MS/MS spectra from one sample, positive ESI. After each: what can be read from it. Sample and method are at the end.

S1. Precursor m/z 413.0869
299.0546:41[C16H11O6+ loss of C5H6O3] 325.0347:101[C17H9O7+ loss of C4H8O2] 327.0495:999[C17H11O7+ loss of C4H6O2] 367.0823:82[C20H15O7+ loss of CH2O2] 371.0398:802[C18H11O9+ loss of C3H6] 395.0760:297[C21H15O8+ loss of H2O]
-> The ion is C21H17O9+. (p = 0.95). Elutes at 3.7 min.

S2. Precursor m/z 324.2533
79.0544:89[C6H7+] 80.0500:28[C5H6N+] 81.0701:184[C6H9+] 83.0858:34[C6H11+] 86.0966:113[C5H12N+] 91.0543:34[C7H7+] 93.0698:53[C7H9+] 95.0857:100[C7H11+] 97.0648:35[C6H9O+] 105.0704:43[C8H9+] 107.0853:49[C8H11+] 109.0646:32[C7H9O+] 119.0857:50[C9H11+] 121.1013:32[C9H13+] 123.0807:41[C8H11O+] 123.1169:29[C9H15+] 125.0960:29[C8H13O+ loss of C11H21NO2] 126.0919:29[C7H12NO+ loss of C12H22O2] 132.1024:51[C6H14NO2+ loss of C13H20O] 133.1015:58[C10H13+ loss of C9H21NO3] 147.1168:55[C11H15+ loss of C8H19NO3] 149.0968:30[C10H13O+ loss of C9H21NO2] 151.1118:119[C10H15O+ loss of C9H19NO2] 154.1226:53[C9H16NO+ loss of C10H18O2] 159.1164:30[C12H15+ loss of C7H19NO3] 164.1067:43[C10H14NO+ loss of C9H20O2] 165.0913:42[C10H13O2+ loss of C9H21NO] 182.1178:42[C10H16NO2+ loss of C9H18O] 214.1431:46[C11H20NO3+ loss of C8H14] 236.1643:44[C14H22NO2+ loss of C5H12O] 274.2175:53[C18H28NO+ loss of CH6O2] 275.2005:99[C18H27O2+ loss of CH7NO] 278.2112:92[C17H28NO2+ loss of C2H6O] 292.2269:32[C18H30NO2+ loss of CH4O] 306.2417:421[C19H32NO2+ loss of H2O] 324.2526:999[C19H34NO3+ (precursor)]
-> The ion is C19H34NO3+. (p = 0.98). Elutes at 4.1 min.

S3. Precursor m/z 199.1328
85.0648:43[C5H9O+ loss of C6H10O2] 93.0698:69[C7H9+ loss of C4H10O3] 95.0857:142[C7H11+ loss of C4H8O3] 100.0757:63 107.0856:160[C8H11+ loss of C3H8O3] 111.0441:999[C6H7O2+ loss of C5H12O] 125.0598:207[C7H9O2+ loss of C4H10O] 135.0806:158[C9H11O+ loss of C2H8O2] 135.1169:269[C10H15+ loss of CH2O2 + H2O] 145.1013:240[C11H13+ loss of 3 H2O] 153.1273:54[C10H17O+ loss of CH2O2] 158.1538:133 163.1118:293[C11H15O+ loss of 2 H2O] 181.1223:455[C11H17O2+ loss of H2O]
-> The ion is C11H19O3+. (p = 1.00). Elutes at 4.0 min.

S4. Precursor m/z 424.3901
335.3055:220[C21H39N2O+ loss of C4H11NO] 336.2895:999[C21H38NO2+ loss of C4H12N2] 389.3535:70[C25H45N2O+ loss of H2O + NH3] 406.3795:890[C25H48N3O+ loss of H2O] 407.3633:317[C25H47N2O2+ loss of NH3] 424.3909:82[C25H50N3O2+ (precursor)]
-> Likely formula C25H49N3O2 ([M+H]+, ion C25H50N3O2+). (p = 0.89). Elutes at 3.8 min.

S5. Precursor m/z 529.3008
81.0701:46[C6H9+] 105.0697:40[C8H9+] 131.0859:45[C10H11+] 133.1016:78[C10H13+] 147.1167:45[C11H15+] 159.1175:47[C12H15+] 257.1899:100[C18H25O+] 275.2002:848[C18H27O2+] 293.2102:104[C18H29O3+] 349.2375:999[C21H33O4+ loss of C6H12O6]
-> Likely formula C27H44O10 ([M+H]+, ion C27H45O10+). Class: Fatty Acyls. (p = 0.97). Elutes at 4.0 min.
Chance of each structure for C27H44O10 [M+H]+: CCC=CCC1C(=O)C=CC1CCCCCCCC(=O)OCC(O)COC1OC(CO)C(O)C(O)C1O, p=0.13; not listed, p=0.87

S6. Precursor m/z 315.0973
99.0442:126[C5H7O2+] 134.0601:42[C8H8NO+ loss of C8H7NO4] 217.0610:999[C11H9N2O3+ loss of C5H6O2] 271.1075:91[C15H15N2O3+ loss of CO2] 315.0967:162[C16H15N2O5+ (precursor)]
-> Formula only (level 4): C16H14N2O5, [M+H]+. Elutes at 3.6 min.

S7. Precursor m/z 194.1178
95.0492:31[C6H7O+ loss of C5H9NO] 107.0491:32[C7H7O+ loss of C4H9NO] 110.0601:70[C6H8NO+ loss of C5H8O] 135.0441:514[C8H7O2+ loss of C3H9N] 149.0472:21 166.0500:105 194.1176:999[C11H16NO2+ (precursor)]
-> The ion is C11H16NO2+. (p = 1.00). Elutes at 4.1 min.
Chance of each structure for C11H16NO2 [M]+: (4-carboxyphenyl)methyl-trimethylazanium, C[N+](C)(C)Cc1ccc(C(=O)O)cc1, p=0.30; not listed, p=0.70

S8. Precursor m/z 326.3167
238.2166:999[C15H28NO+ loss of C4H12N2] 309.2896:424[C19H37N2O+ loss of NH3] 326.3168:304[C19H40N3O+ (precursor)]
-> Likely formula C19H39N3O ([M+H]+, ion C19H40N3O+). Class: Carboximidic acids and derivatives. (p = 0.98). Elutes at 3.6 min.

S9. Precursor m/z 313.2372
79.0543:113[C6H7+] 81.0701:114[C6H9+] 83.0491:52[C5H7O+] 83.0857:55[C6H11+] 85.0649:62[C5H9O+] 91.0541:44[C7H7+] 95.0855:112[C7H11+] 97.0646:51[C6H9O+] 97.1012:97[C7H13+] 99.0805:226[C6H11O+] 107.0856:257[C8H11+] 109.0654:50[C7H9O+] 109.1011:91[C8H13+] 121.1012:58[C9H13+ loss of C9H20O4] 125.0961:210[C8H13O+ loss of C10H20O3] 127.1117:85[C8H15O+ loss of C10H18O3] 133.1010:50[C10H13+ loss of C8H20O4] 135.1168:195[C10H15+ loss of C8H18O4] 141.1275:535[C9H17O+ loss of C9H16O3] 145.1011:49[C11H13+ loss of C7H20O4] 150.9493:50 151.1113:87[C10H15O+ loss of C8H18O3] 153.1274:92[C10H17O+ loss of C8H16O3] 161.1330:159[C12H17+ loss of C6H16O4] 163.1109:49[C11H15O+ loss of C7H18O3] 164.1512:43 169.1223:194[C10H17O2+ loss of C8H16O2] 179.1430:77[C12H19O+ loss of C6H14O3] 189.1120:109[C9H17O4+ loss of C9H16] 231.2119:56[C17H27+ loss of CH6O4] 236.2276:53 259.2043:67 277.2154:788[C18H29O2+ loss of 2 H2O] 295.2256:999[C18H31O3+ loss of H2O]
-> The ion is C18H33O4+. (p = 1.00). Elutes at 4.2 min.

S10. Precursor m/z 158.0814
86.0603:336[C4H8NO+ loss of C3H4O2] 87.0442:999[C4H7O2+ loss of C3H5NO] 97.0077:86 102.0913:411[C5H12NO+ loss of C2O2] 106.9919:79 112.0758:191[C6H10NO+ loss of CH2O2] 125.0026:158 158.0815:989[C7H12NO3+ (precursor)]
-> Best ion formula, uncertain: C7H12NO3+. (p = 0.76). Elutes at 3.9 min.

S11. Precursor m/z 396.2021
79.0543:120[C6H7+] 80.0496:71[C5H6N+] 81.0700:72[C6H9+] 91.0542:88[C7H7+] 93.0699:161[C7H9+] 94.0655:42[C6H8N+] 96.0444:84[C5H6NO+] 105.0700:119[C8H9+] 119.0858:54[C9H11+] 122.0600:62[C7H8NO+] 124.0395:197[C6H6NO2+] 128.0342:91[C5H6NO3+] 129.0701:90[C10H9+] 140.0345:132[C6H6NO3+] 145.1017:50[C11H13+] 147.1169:197[C11H15+] 158.0448:148[C6H8NO4+] 161.1325:77[C12H17+] 171.1170:295[C13H15+] 176.0552:52[C6H10NO5+] 189.1275:191[C13H17O+] 216.1383:54[C14H18NO+ loss of C6H12O6] 218.1546:43[C14H20NO+ loss of C6H10O6] 221.1537:124[C14H21O2+ loss of C6H9NO5] 244.1338:95[C15H18NO2+ loss of C5H12O5] 246.1482:62[C15H20NO2+ loss of C5H10O5] 272.1278:125 278.1745:51[C16H24NO3+ loss of C4H6O4] 290.1383:92[C16H20NO4+ loss of C4H10O3] 300.1590:56[C18H22NO3+ loss of C2H8O4] 322.1658:64[C17H24NO5+ loss of C3H6O2] 328.1539:58[C19H22NO4+ loss of CH8O3] 346.1655:105[C19H24NO5+ loss of CH6O2] 364.1764:152[C19H26NO6+ loss of CH4O] 378.1906:65[C20H28NO6+ loss of H2O] 396.2021:999[C20H30NO7+ (precursor)]
-> Ion C20H30NO7+; neutral C20H29NO7, RDBE 7; structure open. Elutes at 3.8 min.

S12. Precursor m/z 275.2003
81.0699:84[C6H9+ loss of C12H18O2] 91.0543:196[C7H7+ loss of C11H20O2] 104.0231:46 105.0700:314[C8H9+ loss of C10H18O2] 107.0858:54[C8H11+ loss of C10H16O2] 113.0594:61[C6H9O2+ loss of C12H18] 119.0855:336[C9H11+ loss of C9H16O2] 123.0806:69[C8H11O+ loss of C10H16O] 131.0859:71[C10H11+ loss of C8H16O2] 133.1009:249[C10H13+ loss of C8H14O2] 147.1169:240[C11H15+ loss of C7H12O2] 150.0192:49 159.1164:69[C12H15+ loss of C6H12O2] 163.1125:47[C11H15O+ loss of C7H12O] 257.1900:96[C18H25O+ loss of H2O] 275.1996:999[C18H27O2+ (precursor)]
-> The ion is C18H27O2+. Class: Fatty Acyls. (p = 1.00). Elutes at 4.1 min.

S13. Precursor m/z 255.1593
109.1012:164[C8H13+ loss of C6H10O4] 137.0961:54[C9H13O+ loss of C5H10O3] 139.0754:111[C8H11O2+ loss of C6H12O2] 149.1327:100[C11H17+ loss of C3H6O4] 151.1483:107[C11H19+ loss of C3H4O4] 167.1431:79[C11H19O+ loss of C3H4O3] 195.1381:999[C12H19O2+ loss of C2H4O2] 255.1589:101[C14H23O4+ (precursor)]
-> The ion is C14H23O4+. (p = 0.99). Elutes at 4.2 min.

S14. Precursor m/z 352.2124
80.0784:58 91.1019:50 109.1013:65[C8H13+] 116.0707:866[C5H10NO2+] 149.1329:64[C11H17+] 167.1446:59 195.1382:344[C12H19O2+ loss of C7H11NO3] 306.2059:999[C18H28NO3+ loss of CH2O2] 334.2011:82[C19H28NO4+ loss of H2O] 352.2139:830[C19H30NO5+ (precursor)]
-> Likely formula C19H29NO5 ([M+H]+, ion C19H30NO5+). Class: Carboxylic acids and derivatives. (p = 0.94). Elutes at 4.1 min.

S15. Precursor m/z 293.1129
101.0597:215[C5H9O2+ loss of C9H8N2O3] 110.0601:39[C6H8NO+ loss of C8H9NO4] 138.0547:81[C7H8NO2+ loss of C7H9NO3] 166.0499:812[C8H8NO3+ loss of C6H9NO2] 249.1232:38[C13H17N2O3+ loss of CO2] 293.1126:999[C14H17N2O5+ (precursor)]
-> Level 4: C14H16N2O5 | [M+H]+. Elutes at 3.8 min.

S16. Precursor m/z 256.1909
83.0857:53[C6H11+ loss of C8H15NO3] 84.9598:43 109.1013:54[C8H13+ loss of C6H13NO3] 122.0601:166[C7H8NO+ loss of C7H18O2] 140.0707:117[C7H10NO2+ loss of C7H16O] 158.9278:52 176.9383:147 178.1595:217[C12H20N+ loss of C2H6O3] 204.9342:48 206.1543:214[C13H20NO+ loss of CH6O2] 210.1854:229[C13H24NO+ loss of CH2O2] 232.9293:192 238.1803:999[C14H24NO2+ loss of H2O] 250.9393:117 256.1904:51[C14H26NO3+ (precursor)]
-> Likely formula C14H25NO3 ([M+H]+, ion C14H26NO3+). (p = 0.90). Elutes at 3.8 min.

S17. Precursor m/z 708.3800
257.1894:76[C18H25O+] 275.1996:572[C18H27O2+] 349.2378:999[C21H33O4+] 367.2478:207[C21H35O5+]
-> Likely formula C33H54O15 ([M+NH4]+, ion C33H58NO15+). Class: Fatty Acyls. (p = 0.99). Elutes at 3.9 min.
Chance of each structure for C33H54O15 [M+NH4]+: CCC=CCC1C(=O)C=CC1CCCCCCCC(=O)OC(CO)COC1OC(COC2OC(CO)C(O)C(O)C2O)C(O)C(O)C1O, p=0.11; CCC=CCC1C(=O)C=CC1CCCCCCCC(=O)OCC(O)COC1OC(COC2OC(CO)C(O)C(O)C2O)C(O)C(O)C1O (in silico), p=0.04; not listed, p=0.85

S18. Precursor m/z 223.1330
79.0545:187[C6H7+ loss of C7H12O3] 81.0337:999[C5H5O+ loss of C8H14O2] 81.0701:550[C6H9+ loss of C7H10O3] 83.0493:41[C5H7O+ loss of C8H12O2] 91.0543:148[C7H7+ loss of C6H12O3] 93.0701:368[C7H9+ loss of C6H10O3] 95.0490:230[C6H7O+ loss of C7H12O2] 95.0855:411[C7H11+ loss of C6H8O3] 105.0701:167[C8H9+ loss of C5H10O3] 107.0492:317[C7H7O+ loss of C6H12O2] 107.0855:125[C8H11+ loss of C5H8O3] 117.0702:127[C9H9+ loss of C4H10O3] 119.0859:45[C9H11+ loss of C4H8O3] 121.0649:130[C8H9O+ loss of C5H10O2] 121.1007:42[C9H13+ loss of C4H6O3] 123.0805:411[C8H11O+ loss of C5H8O2] 131.0857:140[C10H11+ loss of C3H8O3] 133.1014:53[C10H13+ loss of C3H6O3] 135.0803:48[C9H11O+ loss of C4H8O2] 135.1169:334[C10H15+ loss of C3H4O3] 141.0702:50[C11H9+ loss of C2H10O3] 145.0651:272[C10H9O+ loss of C3H10O2] 149.1324:46[C11H17+ loss of C2H2O3] 159.0810:43[C11H11O+ loss of C2H8O2] 159.1165:224[C12H15+ loss of CH2O2 + H2O] 169.1016:77[C13H13+ loss of 3 H2O] 177.1270:72[C12H17O+ loss of CH2O2] 178.0490:50 187.1122:156[C13H15O+ loss of 2 H2O] 223.1331:143[C13H19O3+ (precursor)]
-> The ion is C13H19O3+. (p = 1.00). Elutes at 4.0 min.

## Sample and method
Sample origin: Zea mays
Instrument: Q-Exactive
Preparation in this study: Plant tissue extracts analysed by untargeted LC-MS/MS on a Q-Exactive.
Treatment: uninoculated control
Time: time point T4
Material: sprout
Title: Corn Time Laps II
MassIVE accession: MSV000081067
